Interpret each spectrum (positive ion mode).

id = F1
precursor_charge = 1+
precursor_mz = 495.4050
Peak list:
139.076 | 100.00 C8H11O2+
477.395 | 67.38 C30H53O4+ loss of H2O
127.076 | 56.40 C7H11O2+
184.074 | 37.35 C9H12O4+•
57.070 | 33.54 C4H9+
71.086 | 29.61 C5H11+
104.107 | 26.32
445.368 | 24.49 C29H49O3+ loss of CH6O2
478.398 | 22.75
85.101 | 21.58 C6H13+
177.092 | 20.40 C11H13O2+
347.332 | 18.99 C24H43O+ loss of C6H12O4
83.086 | 15.93 C6H11+
81.070 | 14.79 C6H9+
//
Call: The ion is best explained as C30H55O5+. Eluted at 6.0 min.

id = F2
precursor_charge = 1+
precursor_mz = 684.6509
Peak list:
60.045 | 100.00 C2H6NO+
282.280 | 93.26 C18H36NO+
264.269 | 48.29 C18H34N+
300.290 | 32.42 C18H38NO2+
666.641 | 24.27 C42H84NO4+ loss of H2O
283.283 | 20.02
252.269 | 14.01 C17H34N+
265.253 | 13.90 C18H33O+
95.086 | 13.31 C7H11+
86.060 | 12.74 C4H8NO+
667.645 | 10.78
265.273 | 10.63
69.070 | 8.42 C5H9+
81.070 | 8.14 C6H9+
//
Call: Composition C42H86NO5+; not identified further. Eluted at 7.2 min.

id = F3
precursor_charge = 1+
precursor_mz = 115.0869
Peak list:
73.076 | 100.00 C3H9N2+ loss of C2H2O
74.097 | 65.23
59.061 | 64.26 C2H7N2+ loss of C3H4O
56.050 | 34.28 C3H6N+ loss of C2H5NO
74.060 | 12.37 C3H8NO+ loss of C2H3N
115.087 | 12.21 precursor
70.066 | 11.38 C4H8N+ loss of CH3NO
57.034 | 4.44 C3H5O+ loss of C2H6N2
60.045 | 4.07 C2H6NO+ loss of C3H5N
72.081 | 3.79
85.040 | 3.50
58.066 | 3.18
76.040 | 2.36
75.056 | 1.52
//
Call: Likely formula C5H10N2O ([M+H]+, ion C5H11N2O+). Eluted at 7.7 min.

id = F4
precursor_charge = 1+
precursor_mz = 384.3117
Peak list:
120.066 | 100.00 C4H10NO3+
102.055 | 41.46 C4H8NO2+
74.060 | 37.74 C3H8NO+
56.050 | 11.32 C3H6N+
95.086 | 10.04 C7H11+
81.070 | 8.39 C6H9+
109.102 | 7.17 C8H13+
69.070 | 6.71 C5H9+
86.097 | 6.40 C5H12N+
83.086 | 6.31 C6H11+
150.059 | 5.93
104.053 | 5.44
121.102 | 5.33 C9H13+
184.074 | 5.12
//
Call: Composition C22H42NO4+; not identified further. Eluted at 5.5 min.

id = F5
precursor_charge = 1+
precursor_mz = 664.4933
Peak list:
523.474 | 100.00 C33H63O4+ loss of C2H8NO4P
95.086 | 65.09 C7H11+
57.070 | 44.92 C4H9+
81.070 | 44.07 C6H9+
524.478 | 38.38
184.074 | 37.89 C5H15NO4P+
71.086 | 37.82 C5H11+
109.102 | 35.74 C8H13+
69.070 | 34.25 C5H9+
83.086 | 27.34 C6H11+
85.101 | 25.61 C6H13+
97.101 | 22.95 C7H13+
123.117 | 21.80 C9H15+
67.055 | 21.18 C5H7+
//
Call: Composition C35H71NO8P+; not identified further. Eluted at 5.6 min.

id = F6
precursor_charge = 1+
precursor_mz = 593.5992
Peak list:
310.311 | 100.00 C20H40NO+
236.238 | 80.76 C16H30N+
309.327 | 29.35 C20H41N2+
264.269 | 26.98 C18H34N+
292.300 | 26.07 C20H38N+
311.314 | 22.97
327.338 | 21.17 C20H43N2O+
254.248 | 8.00 C16H32NO+
240.269 | 7.04 C16H34N+
237.241 | 7.02
82.065 | 6.23 C5H8N+
224.238 | 6.05 C15H30N+
328.341 | 5.19
282.280 | 4.46 C18H36NO+
//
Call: Likely formula C38H76N2O2 ([M+H]+, ion C38H77N2O2+). Eluted at 6.6 min.
Ranked candidates for C38H76N2O2 [M+H]+: N-(2-aminoethyl)-N-octadecanoyloctadecanamide, CCCCCCCCCCCCCCCCCC(=O)N(CCN)C(=O)CCCCCCCCCCCCCCCCC 39%; CCCCCCCCCCCCCCCCCC(=O)NCCNC(=O)CCCCCCCCCCCCCCCCC 18%; none of these 43%

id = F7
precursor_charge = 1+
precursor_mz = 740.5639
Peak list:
740.566 | 100.00 precursor
184.074 | 64.65 C5H15NO4P+
59.050 | 12.82 C3H7O+
60.045 | 11.88 C2H6NO+
165.092 | 9.68 C10H13O2+
57.070 | 9.28 C4H9+
292.300 | 8.09 C20H38N+
86.097 | 7.40 C5H12N+
486.340 | 7.20
81.070 | 6.81 C6H9+
89.060 | 6.35
71.086 | 4.04 C5H11+
293.304 | 3.59
117.091 | 3.26 C6H13O2+
//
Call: Level 3: PC O-34:4 | C42H78NO7P | [M+H]+. Only the total of carbons and double bonds is known. Eluted at 6.7 min.

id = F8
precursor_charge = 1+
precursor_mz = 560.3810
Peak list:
104.107 | 100.00
103.039 | 95.36 C4H7O3+
87.044 | 59.13 C4H7O2+
71.086 | 27.49 C5H11+
131.071 | 26.51 C6H11O3+
86.097 | 21.25
165.091 | 21.07 C10H13O2+
89.060 | 20.37 C4H9O2+
121.065 | 17.57 C8H9O+
85.101 | 16.21 C6H13+
175.097 | 14.56 C8H15O4+
133.086 | 13.71 C6H13O3+
291.232 | 12.99 C19H31O2+
503.254 | 12.49
//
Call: Composition C29H54NO9+; not identified further. Eluted at 5.4 min.

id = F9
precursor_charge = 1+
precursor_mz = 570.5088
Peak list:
264.269 | 100.00 C18H34N+
238.253 | 85.79 C16H32N+
510.490 | 83.89 C32H64NO3+ loss of C2H4O2
60.045 | 68.36 C2H6NO+
256.264 | 57.76 C16H34NO+
282.280 | 56.40 C18H36NO+
95.086 | 46.36 C7H11+
81.070 | 38.16 C6H9+
511.493 | 29.71
83.086 | 29.59 C6H11+
552.501 | 29.49 C34H66NO4+ loss of H2O
67.055 | 26.37 C5H7+
109.102 | 26.07 C8H13+
265.272 | 23.27
//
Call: Tentative composition C34H68NO5+. Eluted at 7.1 min.
Ranked candidates for C34H67NO5 [M+H]+: CCCCCCCCCCCCCCC(OC(C)=O)C(=O)NC(CO)C(O)CCCCCCCCCCCCC (in silico) 11%; none of these 89%

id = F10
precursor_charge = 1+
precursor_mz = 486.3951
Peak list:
165.091 | 100.00 C10H13O2+
180.102 | 97.95 C10H14NO2+
444.384 | 49.37 C29H50NO2+ loss of C2H2O
138.092 | 42.85 C8H12NO+
164.071 | 34.84 C9H10NO2+
57.070 | 33.52 C4H9+
71.086 | 29.30 C5H11+
429.374 | 24.89 C29H49O2+ loss of C2H3NO
69.070 | 22.28 C5H9+
445.390 | 21.80 C29H51NO2+•
177.092 | 21.12 C11H13O2+
97.101 | 20.57 C7H13+
205.123 | 19.59 C13H17O2+
163.112 | 19.42 C11H15O+
//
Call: Composition C31H52NO3+; not identified further. Eluted at 6.9 min.

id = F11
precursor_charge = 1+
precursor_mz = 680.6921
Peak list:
284.295 | 100.00 C18H38NO+
662.682 | 85.16 C44H88NO2+ loss of H2O
60.045 | 84.38 C2H6NO+
184.074 | 70.80
266.285 | 68.12 C18H36N+
264.269 | 63.53 C18H34N+
396.421 | 60.11 C26H54NO+
95.086 | 58.84 C7H11+
81.070 | 56.35 C6H9+
57.070 | 51.81 C4H9+
59.050 | 51.66 C3H7O+
71.086 | 48.19 C5H11+
250.253 | 45.19 C17H32N+
663.686 | 42.24
//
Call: C44H90NO3+ fits the precursor and fragments; [M+H]+ of C44H89NO3. Structure not assigned. Eluted at 5.9 min.

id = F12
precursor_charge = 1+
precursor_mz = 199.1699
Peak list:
83.086 | 100.00 C6H11+ loss of C6H12O2
163.148 | 85.45 C12H19+ loss of 2 H2O
69.070 | 72.36 C5H9+ loss of C7H14O2
97.101 | 62.21 C7H13+ loss of C5H10O2
74.097 | 61.28
81.070 | 51.81 C6H9+ loss of C6H14O2
107.086 | 49.90 C8H11+ loss of C4H12O2
55.055 | 42.58 C4H7+ loss of C8H16O2
121.102 | 34.62 C9H13+ loss of C3H10O2
57.070 | 33.33 C4H9+ loss of C8H14O2
95.086 | 30.49 C7H11+ loss of C5H12O2
93.070 | 28.47 C7H9+ loss of C5H14O2
97.065 | 26.66 C6H9O+ loss of C6H14O
181.159 | 23.01 C12H21O+ loss of H2O
//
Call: Composition C12H23O2+; not identified further. Eluted at 5.4 min.
Ranked candidates: 5-Dodecanolide, CCCCCCCC1CCCC(=O)O1 as [M+H]+ 30%; 3-hydroxylauric acid, CCCCCCCCCC(O)CC(=O)O as [M+H-H2O]+ 3%; none of these 67%

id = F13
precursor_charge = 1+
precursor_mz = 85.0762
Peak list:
85.076 | 100.00 precursor
68.050 | 66.81 C4H6N+ loss of NH3
58.066 | 59.26 C3H8N+ loss of HCN
71.073 | 34.96
56.050 | 30.28 C3H6N+ loss of CH3N
69.070 | 16.67
70.065 | 13.94
53.003 | 4.14
59.061 | 4.02 C2H7N2+ loss of C2H2
69.058 | 3.97
57.058 | 3.01
60.045 | 2.76
//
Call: Composition C4H9N2+; not identified further. Eluted at 7.6 min.

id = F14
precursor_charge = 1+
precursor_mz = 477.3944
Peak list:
139.076 | 100.00 C8H11O2+
127.076 | 61.47 C7H11O2+
71.086 | 47.44 C5H11+
57.070 | 46.97 C4H9+
477.394 | 31.86 precursor
85.101 | 30.54 C6H13+
445.368 | 23.58 C29H49O3+ loss of CH4O
95.086 | 21.41 C7H11+
177.092 | 21.41 C11H13O2+
165.091 | 21.12 C10H13O2+
69.070 | 20.63 C5H9+
83.086 | 18.07 C6H11+
97.101 | 17.85 C7H13+
81.070 | 17.81 C6H9+
//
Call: Composition C30H53O4+; not identified further. Eluted at 6.0 min.

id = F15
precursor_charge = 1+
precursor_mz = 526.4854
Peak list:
236.238 | 100.00 C16H30N+
224.238 | 23.99 C15H30N+
60.045 | 21.25 C2H6NO+
264.269 | 18.02 C18H34N+
237.241 | 16.74
510.490 | 12.03
254.248 | 10.77 C16H32NO+
282.280 | 9.20 C18H36NO+
300.290 | 6.93 C18H38NO2+
95.086 | 5.44 C7H11+
81.070 | 5.32 C6H9+
82.065 | 5.24 C5H8N+
56.050 | 5.19 C3H6N+
490.463 | 4.86 C32H60NO2+ loss of 2 H2O
//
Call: Composition C32H64NO4+; not identified further. Eluted at 6.5 min.

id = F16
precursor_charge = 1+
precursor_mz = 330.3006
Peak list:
62.061 | 100.00 C2H8NO+
91.054 | 16.78 C7H7+
63.064 | 14.66
57.070 | 11.38 C4H9+
299.259 | 11.07 C18H35O3+ loss of CH5N
312.299 | 10.24
71.086 | 9.42 C5H11+
240.269 | 8.74 C16H34N+ loss of C3H6O3
81.070 | 8.71 C6H9+
95.086 | 8.54 C7H11+
97.101 | 7.19 C7H13+
58.066 | 6.23 C3H8N+
69.070 | 6.04 C5H9+
141.128 | 5.95 C9H17O+ loss of C10H23NO2
//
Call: Composition C19H40NO3+; not identified further. Eluted at 5.7 min.

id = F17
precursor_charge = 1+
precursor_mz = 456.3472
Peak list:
456.348 | 100.00 precursor
69.070 | 30.83 C5H9+
81.070 | 28.61 C6H9+
95.086 | 23.93 C7H11+
109.101 | 23.41 C8H13+
438.338 | 21.78 C29H44NO2+ loss of H2O
133.102 | 21.63 C10H13+
253.195 | 19.84 C19H25+
159.117 | 19.73 C12H15+
85.029 | 18.95 C4H5O2+
184.134 | 17.11 C10H18NO2+
107.086 | 16.91 C8H11+
121.102 | 14.93 C9H13+
123.117 | 14.62 C9H15+
//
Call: Composition C29H46NO3+; not identified further. Eluted at 6.7 min.

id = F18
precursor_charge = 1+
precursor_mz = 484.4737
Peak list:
466.463 | 100.00 C30H60NO2+ loss of H2O
256.264 | 45.73 C16H34NO+
228.233 | 37.99 C14H30NO+
467.466 | 34.77
60.045 | 34.33 C2H6NO+
238.253 | 28.15 C16H32N+
95.086 | 24.57 C7H11+
81.070 | 19.69 C6H9+
284.295 | 17.94 C18H38NO+
200.202 | 14.06 C12H26NO+
67.055 | 13.42 C5H7+
69.070 | 12.35 C5H9+
109.102 | 11.49 C8H13+
83.086 | 11.26 C6H11+
//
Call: Likely formula C30H61NO3 ([M+H]+, ion C30H62NO3+). Class: Sphingolipids. Eluted at 6.5 min.

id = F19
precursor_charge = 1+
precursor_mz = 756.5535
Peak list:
184.074 | 100.00 C5H15NO4P+
86.097 | 17.20 C5H12N+
146.982 | 14.60
125.000 | 5.32 C2H6O4P+
185.077 | 3.29
60.081 | 2.51
57.070 | 1.58
71.086 | 1.47
95.086 | 1.44
573.486 | 1.20
104.107 | 1.09
81.070 | 1.02
//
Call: [M+H]+ of PC 34:3, C42H78NO8P. Eluted at 5.6 min.

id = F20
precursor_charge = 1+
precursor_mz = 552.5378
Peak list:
534.527 | 100.00 C35H68NO2+ loss of H2O
270.279 | 73.49 C17H36NO+
252.269 | 68.02 C17H34N+
264.269 | 55.66 C18H34N+
60.045 | 55.37 C2H6NO+
95.086 | 50.34 C7H11+
184.074 | 48.85
535.530 | 48.63
81.070 | 40.67 C6H9+
104.107 | 39.16
83.086 | 33.76 C6H11+
69.070 | 29.88 C5H9+
109.101 | 27.76 C8H13+
97.101 | 27.61 C7H13+
//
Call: ceramide; Cer 18:1;O2/17:0; C35H69NO3; [M+H]+. Eluted at 7.5 min.

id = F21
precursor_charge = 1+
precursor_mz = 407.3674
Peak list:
95.086 | 100.00 C7H11+
81.070 | 90.43 C6H9+
109.102 | 85.06 C8H13+
407.368 | 76.12 precursor
121.102 | 67.14 C9H13+
123.117 | 52.25 C9H15+
107.086 | 51.76 C8H11+
135.117 | 51.66 C10H15+
69.070 | 48.07 C5H9+
149.133 | 43.02 C11H17+
169.026 | 41.50
147.117 | 41.48 C11H15+
119.086 | 32.69 C9H11+
161.133 | 32.67 C12H17+
//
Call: Composition C30H47+; not identified further. Eluted at 5.8 min.

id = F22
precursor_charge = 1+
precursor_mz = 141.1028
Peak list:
59.061 | 100.00 C2H7N2+ loss of C5H6O
99.092 | 75.59 C5H11N2+ loss of C2H2O
141.103 | 54.93 precursor
101.071 | 38.33 C4H9N2O+ loss of C3H4
58.066 | 26.76 C3H8N+ loss of C4H5NO
82.065 | 19.96 C5H8N+ loss of C2H5NO
60.045 | 16.35 C2H6NO+ loss of C5H7N
101.108 | 12.40
100.076 | 11.61 C5H10NO+ loss of C2H3N
83.049 | 11.57 C5H7O+ loss of C2H6N2
84.081 | 9.50 C5H10N+ loss of C2H3NO
100.112 | 5.98
98.071 | 5.64
100.095 | 5.33
//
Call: Composition C7H13N2O+; not identified further. Eluted at 7.7 min.

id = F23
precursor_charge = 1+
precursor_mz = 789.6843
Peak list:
184.074 | 100.00 C5H15NO4P+
86.097 | 11.81 C5H12N+
185.077 | 11.49
125.000 | 5.10 C2H6O4P+
186.078 | 4.00
89.060 | 2.89
60.081 | 2.72
87.100 | 1.55
133.086 | 1.47
104.107 | 1.37
//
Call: SM 40:0;O2, C45H93N2O6P, [M+H]+; sphingomyelin by its class-specific fragments. Eluted at 5.5 min.

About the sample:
Organism or sample type: Mus musculus
Instrument: Q-Exactive
This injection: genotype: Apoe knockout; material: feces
Study: ApoEKO IHC mousegut
